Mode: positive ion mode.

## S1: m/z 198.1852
pico 55.0548 intens. 43 <C4H7+> | pico 57.0705 intens. 33 <C4H9+> | pico 69.0704 intens. 52 <C5H9+> | pico 71.0860 intens. 14 <C5H11+> | pico 81.0706 intens. 33 <C6H9+> | pico 83.0859 intens. 100 <C6H11+> | pico 86.0603 intens. 25 <C4H8NO+> | pico 93.0701 intens. 16 <C7H9+> | pico 95.0860 intens. 21 <C7H11+> | pico 97.0650 intens. 24 <C6H9O+> | pico 97.1011 intens. 63 <C7H13+> | pico 98.9620 intens. 13 | pico 100.0757 intens. 32 <C5H10NO+> | pico 107.0858 intens. 32 <C8H11+> | pico 111.0808 intens. 19 <C7H11O+> | pico 111.9848 intens. 35 | pico 112.9883 intens. 26 | pico 114.0916 intens. 30 <C6H12NO+> | pico 116.9721 intens. 58 | pico 121.1010 intens. 24 <C9H13+> | pico 128.1076 intens. 19 <C7H14NO+> | pico 131.9952 intens. 23 | pico 132.9577 intens. 55 | pico 133.9605 intens. 43 | pico 150.9686 intens. 24 | pico 151.9711 intens. 21 | pico 152.9696 intens. 20 | pico 155.9742 intens. 40 | pico 156.9772 intens. 85 | pico 157.9757 intens. 36 | pico 163.1491 intens. 77 <C12H19+> | pico 173.9853 intens. 15 | pico 174.9873 intens. 29 | pico 175.9852 intens. 62 | pico 181.1591 intens. 51 <C12H21O+> | pico 198.1844 intens. 96 <C12H24NO+ precursor>
Call: Ion formula C12H24NO+; adduct and structure open. Estimated probability 0.99.

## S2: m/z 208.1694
pico 55.0549 intens. 10 <C4H7+> | pico 59.0370 intens. 4 | pico 67.0550 intens. 41 <C5H7+> | pico 69.0705 intens. 12 <C5H9+> | pico 79.0551 intens. 23 <C6H7+> | pico 81.0706 intens. 100 <C6H9+> | pico 83.0496 intens. 5 <C5H7O+> | pico 83.0860 intens. 15 <C6H11+> | pico 85.0655 intens. 4 <C5H9O+> | pico 91.0542 intens. 12 <C7H7+> | pico 93.0702 intens. 39 <C7H9+> | pico 95.0860 intens. 87 <C7H11+> | pico 97.0652 intens. 17 <C6H9O+> | pico 104.1076 intens. 8 <C5H14NO+> | pico 105.0701 intens. 9 <C8H9+> | pico 107.0860 intens. 51 <C8H11+> | pico 109.0652 intens. 8 <C7H9O+> | pico 109.1019 intens. 17 <C8H13+> | pico 111.0810 intens. 7 <C7H11O+> | pico 114.0917 intens. 6 <C6H12NO+> | pico 117.0699 intens. 6 | pico 119.0863 intens. 6 <C9H11+> | pico 121.1010 intens. 13 <C9H13+> | pico 131.0851 intens. 37 <C10H11+> | pico 133.1014 intens. 6 <C10H13+> | pico 135.0813 intens. 6 <C9H11O+> | pico 145.1016 intens. 8 <C11H13+> | pico 147.1171 intens. 19 <C11H15+> | pico 149.0595 intens. 13 | pico 149.0963 intens. 6 <C10H13O+> | pico 149.1317 intens. 28 | pico 163.1470 intens. 14 | pico 173.1332 intens. 78 <C13H17+> | pico 174.1349 intens. 4 | pico 191.1420 intens. 35 | pico 208.1716 intens. 18 <C13H22NO+ precursor>
Call: Ion formula C13H22NO+; adduct and structure open. Estimated probability 0.96.

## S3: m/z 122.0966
pico 59.0063 intens. 1 | pico 67.0549 intens. 2 <C5H7+> | pico 79.0550 intens. 2 <C6H7+> | pico 80.0499 intens. 5 <C5H6N+> | pico 81.0704 intens. 5 <C6H9+> | pico 93.0700 intens. 2 <C7H9+> | pico 94.0659 intens. 6 <C6H8N+> | pico 95.0490 intens. 1 | pico 95.0858 intens. 1 <C7H11+> | pico 103.0956 intens. 1 | pico 105.0698 intens. 1 <C8H9+> | pico 107.0726 intens. 4 <C7H9N+•> | pico 122.0969 intens. 100 <C8H12N+ precursor>
Call: Ion formula C8H12N+; adduct and structure open. Estimated probability 1.00.

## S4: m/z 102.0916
pico 56.0500 intens. 1 <C3H6N+> | pico 57.0344 intens. 2 <C3H5O+> | pico 58.0659 intens. 15 <C3H8N+> | pico 59.0735 intens. 23 | pico 60.0450 intens. 1 <C2H6NO+> | pico 60.0815 intens. 1 <C3H10N+> | pico 65.9373 intens. 1 | pico 67.0237 intens. 1 | pico 72.0814 intens. 3 <C4H10N+> | pico 74.0606 intens. 2 <C3H8NO+> | pico 74.0966 intens. 4 <C4H12N+> | pico 80.0051 intens. 1 | pico 85.0290 intens. 1 | pico 87.0682 intens. 2 | pico 102.0916 intens. 100 <C5H12NO+ precursor>
Call: Ion formula C5H12NO+; adduct and structure open. Likely class: Organonitrogen compounds. Possibly formed in the source. Estimated probability 0.97.

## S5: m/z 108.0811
pico 65.0390 intens. 1 <C5H5+> | pico 67.0549 intens. 4 <C5H7+> | pico 77.0012 intens. 1 | pico 79.0550 intens. 1 <C6H7+> | pico 80.0498 intens. 12 <C5H6N+> | pico 81.0703 intens. 1 <C6H9+> | pico 86.0070 intens. 1 | pico 91.0551 intens. 1 <C7H7+> | pico 93.0575 intens. 2 <C6H7N+•> | pico 108.0812 intens. 100 <C7H10N+ precursor>
Call: Ion formula C7H10N+; adduct and structure open. Estimated probability 1.00.

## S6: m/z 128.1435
pico 50.9389 intens. 1 | pico 55.0549 intens. 15 <C4H7+> | pico 57.0705 intens. 2 <C4H9+> | pico 58.0659 intens. 3 <C3H8N+> | pico 69.0704 intens. 3 <C5H9+> | pico 72.0815 intens. 23 <C4H10N+> | pico 82.0653 intens. 2 | pico 83.0615 intens. 2 | pico 83.0859 intens. 40 <C6H11+> | pico 86.0602 intens. 6 | pico 86.0970 intens. 3 <C5H12N+> | pico 88.9345 intens. 1 | pico 96.9236 intens. 1 | pico 111.1423 intens. 1 | pico 112.0764 intens. 2 | pico 112.1006 intens. 2 | pico 128.1435 intens. 100 <C8H18N+ precursor>
Call: C8H18N+; most likely C8H17N as [M+H]+. No structure assigned. Likely class: Organonitrogen compounds. Estimated probability 0.93.

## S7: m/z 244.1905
pico 55.0548 intens. 50 <C4H7+> | pico 57.0706 intens. 22 <C4H9+> | pico 67.0549 intens. 22 <C5H7+> | pico 69.0704 intens. 68 <C5H9+> | pico 71.0495 intens. 7 <C4H7O+> | pico 71.0860 intens. 17 <C5H11+> | pico 79.0551 intens. 13 <C6H7+> | pico 81.0705 intens. 68 <C6H9+> | pico 83.0859 intens. 100 <C6H11+> | pico 85.0654 intens. 9 <C5H9O+> | pico 86.0601 intens. 4 <C4H8NO+> | pico 93.0700 intens. 24 <C7H9+> | pico 95.0859 intens. 46 <C7H11+> | pico 97.0653 intens. 17 <C6H9O+> | pico 97.1011 intens. 88 <C7H13+> | pico 99.0803 intens. 6 <C6H11O+> | pico 100.0755 intens. 6 <C5H10NO+> | pico 104.1077 intens. 48 <C5H14NO+> | pico 107.0859 intens. 40 <C8H11+> | pico 109.1017 intens. 9 <C8H13+> | pico 111.0807 intens. 16 <C7H11O+> | pico 111.1172 intens. 15 <C8H15+> | pico 112.0512 intens. 8 | pico 114.0914 intens. 6 <C6H12NO+> | pico 121.1009 intens. 45 <C9H13+> | pico 123.1171 intens. 8 <C9H15+> | pico 125.0958 intens. 11 <C8H13O+> | pico 133.1008 intens. 4 <C10H13+> | pico 135.1168 intens. 7 <C10H15+> | pico 139.1111 intens. 6 | pico 163.1469 intens. 77 | pico 164.1515 intens. 4 | pico 181.1591 intens. 44 <C12H21O+> | pico 185.1529 intens. 6 | pico 198.1844 intens. 6 | pico 226.1813 intens. 6 <C13H24NO2+>
Call: C13H26NO3+; most likely C13H25NO3 as [M+H]+. No structure assigned. Likely class: Fatty Acyls. Estimated probability 0.91.
Ranked candidates for C13H25NO3 [M+H]+: 13-amino-13-oxotridecanoic acid, NC(=O)CCCCCCCCCCCC(=O)O (in silico) (0.13) | none of these (0.87)

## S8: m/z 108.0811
pico 67.0549 intens. 6 <C5H7+> | pico 77.0012 intens. 1 | pico 79.0549 intens. 1 <C6H7+> | pico 80.0498 intens. 19 <C5H6N+> | pico 81.0532 intens. 1 | pico 81.0706 intens. 2 <C6H9+> | pico 91.0553 intens. 1 <C7H7+> | pico 93.0574 intens. 1 | pico 108.0812 intens. 100 <C7H10N+ precursor>
Call: Ion formula C7H10N+; adduct and structure open. Estimated probability 0.95.

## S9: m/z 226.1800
pico 55.0548 intens. 25 | pico 57.0705 intens. 10 | pico 67.0549 intens. 41 | pico 69.0704 intens. 29 | pico 79.0550 intens. 26 <C6H7+> | pico 81.0705 intens. 100 <C6H9+> | pico 83.0859 intens. 36 <C6H11+> | pico 85.0653 intens. 7 <C5H9O+> | pico 91.0542 intens. 14 <C7H7+> | pico 93.0700 intens. 43 <C7H9+> | pico 95.0859 intens. 87 <C7H11+> | pico 97.0652 intens. 19 <C6H9O+> | pico 97.1011 intens. 17 <C7H13+> | pico 100.0759 intens. 5 <C5H10NO+> | pico 105.0701 intens. 10 <C8H9+> | pico 107.0859 intens. 63 <C8H11+> | pico 109.0654 intens. 5 | pico 109.1016 intens. 14 <C8H13+> | pico 111.0807 intens. 11 <C7H11O+> | pico 114.0915 intens. 7 <C6H12NO+> | pico 117.0699 intens. 6 <C9H9+> | pico 119.0862 intens. 6 <C9H11+> | pico 121.1009 intens. 30 <C9H13+> | pico 131.0849 intens. 43 <C10H11+> | pico 135.1163 intens. 6 <C10H15+> | pico 145.1017 intens. 9 <C11H13+> | pico 147.1169 intens. 15 <C11H15+> | pico 149.1317 intens. 18 | pico 163.1469 intens. 26 | pico 173.1331 intens. 63 <C13H17+> | pico 174.1347 intens. 5 | pico 180.1739 intens. 15 | pico 191.1416 intens. 15 | pico 208.1697 intens. 7 <C13H22NO+> | pico 209.1533 intens. 14 <C13H21O2+> | pico 226.1811 intens. 25 <C13H24NO2+ precursor>
Call: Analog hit: Brassylic acid | O=C(O)CCCCCCCCCCCC(=O)O | [M+H-H2O]+ | delta -0.9840 | +HN -O. Ion formula C13H24NO2+. Most simply O replaced by NH (such as acid to amide), position undetermined. The formula is firmer than the structure.

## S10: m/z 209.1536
pico 55.0547 intens. 10 <C4H7+> | pico 59.0374 intens. 4 | pico 67.0549 intens. 42 <C5H7+> | pico 69.0704 intens. 12 <C5H9+> | pico 79.0550 intens. 22 <C6H7+> | pico 81.0705 intens. 100 <C6H9+> | pico 83.0494 intens. 6 <C5H7O+> | pico 83.0859 intens. 16 <C6H11+> | pico 91.0551 intens. 12 <C7H7+> | pico 93.0700 intens. 34 <C7H9+> | pico 95.0858 intens. 84 <C7H11+> | pico 96.0889 intens. 4 | pico 97.0652 intens. 18 <C6H9O+> | pico 105.0698 intens. 8 <C8H9+> | pico 107.0859 intens. 42 <C8H11+> | pico 109.0650 intens. 6 <C7H9O+> | pico 109.1017 intens. 17 <C8H13+> | pico 111.0809 intens. 7 <C7H11O+> | pico 114.0917 intens. 5 | pico 117.0700 intens. 6 | pico 119.0852 intens. 5 <C9H11+> | pico 121.1010 intens. 12 <C9H13+> | pico 131.0849 intens. 26 | pico 133.1009 intens. 7 <C10H13+> | pico 135.0808 intens. 5 <C9H11O+> | pico 145.1016 intens. 8 <C11H13+> | pico 147.1170 intens. 15 <C11H15+> | pico 149.0590 intens. 7 | pico 149.0965 intens. 5 <C10H13O+> | pico 149.1316 intens. 21 | pico 163.1493 intens. 11 <C12H19+> | pico 173.1330 intens. 53 <C13H17+> | pico 174.1348 intens. 6 | pico 191.1417 intens. 21 | pico 192.1467 intens. 4 | pico 209.1535 intens. 27 <C13H21O2+ precursor>
Call: Ion formula C13H21O2+; adduct and structure open. Estimated probability 1.00.

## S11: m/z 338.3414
pico 55.0547 intens. 39 <C4H7+> | pico 57.0344 intens. 6 | pico 57.0704 intens. 67 <C4H9+> | pico 67.0548 intens. 28 <C5H7+> | pico 69.0703 intens. 100 <C5H9+> | pico 71.0859 intens. 45 <C5H11+> | pico 72.0812 intens. 12 | pico 79.0550 intens. 8 <C6H7+> | pico 81.0703 intens. 56 <C6H9+> | pico 83.0858 intens. 84 <C6H11+> | pico 85.1014 intens. 22 <C6H13+> | pico 86.0602 intens. 14 <C4H8NO+> | pico 93.0698 intens. 19 <C7H9+> | pico 95.0857 intens. 51 <C7H11+> | pico 97.0650 intens. 20 <C6H9O+> | pico 97.1019 intens. 72 <C7H13+> | pico 100.0765 intens. 28 <C5H10NO+> | pico 107.0857 intens. 23 <C8H11+> | pico 109.1015 intens. 32 <C8H13+> | pico 111.0806 intens. 22 <C7H11O+> | pico 111.1169 intens. 29 <C8H15+> | pico 114.0915 intens. 20 <C6H12NO+> | pico 121.1021 intens. 29 <C9H13+> | pico 123.1170 intens. 14 <C9H15+> | pico 125.0969 intens. 15 <C8H13O+> | pico 125.1325 intens. 10 <C9H17+> | pico 128.1074 intens. 13 <C7H14NO+> | pico 135.1163 intens. 27 <C10H15+> | pico 139.1111 intens. 7 | pico 149.1332 intens. 22 <C11H17+> | pico 163.1490 intens. 9 <C12H19+> | pico 254.2163 intens. 9 | pico 303.3053 intens. 16 <C22H39+> | pico 310.2792 intens. 33 | pico 321.3124 intens. 14 | pico 338.3401 intens. 50 <C22H44NO+ precursor>
Call: FA 22:1 amide, C22H43NO, [M+H]+ (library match).

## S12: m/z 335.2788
pico 55.0548 intens. 9 <C4H7+> | pico 57.0705 intens. 43 <C4H9+> | pico 59.0495 intens. 3 | pico 67.0549 intens. 34 <C5H7+> | pico 69.0704 intens. 15 <C5H9+> | pico 71.0860 intens. 38 <C5H11+> | pico 73.0655 intens. 4 | pico 79.0549 intens. 7 <C6H7+> | pico 81.0704 intens. 51 <C6H9+> | pico 82.0740 intens. 4 | pico 83.0858 intens. 15 <C6H11+> | pico 85.1015 intens. 33 <C6H13+> | pico 89.0606 intens. 100 | pico 93.0699 intens. 11 <C7H9+> | pico 95.0858 intens. 49 <C7H11+> | pico 96.0889 intens. 4 | pico 97.1020 intens. 8 <C7H13+> | pico 105.0698 intens. 4 | pico 107.0703 intens. 4 | pico 107.0858 intens. 10 <C8H11+> | pico 109.1016 intens. 32 <C8H13+> | pico 110.1051 intens. 3 | pico 119.0862 intens. 4 | pico 121.1007 intens. 13 <C9H13+> | pico 123.1170 intens. 14 <C9H15+> | pico 130.0866 intens. 3 | pico 133.0860 intens. 21 | pico 133.1008 intens. 4 <C10H13+> | pico 135.1161 intens. 11 | pico 137.1333 intens. 6 <C10H17+> | pico 147.1166 intens. 4 | pico 149.1336 intens. 6 <C11H17+> | pico 151.1477 intens. 3 | pico 195.1227 intens. 4 <C8H19O5+> | pico 317.2827 intens. 15 | pico 318.2849 intens. 5
Call: C18H39O5+; most likely C18H38O5 as [M+H]+. No structure assigned. Estimated probability 0.93.
Ranked candidates for C18H38O5 [M+H]+: 2-[2-[2-(2-decoxyethoxy)ethoxy]ethoxy]ethanol, CCCCCCCCCCOCCOCCOCCOCCO (0.22) | none of these (0.78)

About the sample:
Species named by the depositors: Rattus norvegicus
Instrument: Thermo Q Exactive HF-X Orbitrap
This injection: method: positive ion mode, reversed phase HSS T3; material: Rat H9C2 cell line; chromatography: Reversed phase; ACQUITY UPLC HSS T3 (100 x 2.1mm,1.8um)
Title: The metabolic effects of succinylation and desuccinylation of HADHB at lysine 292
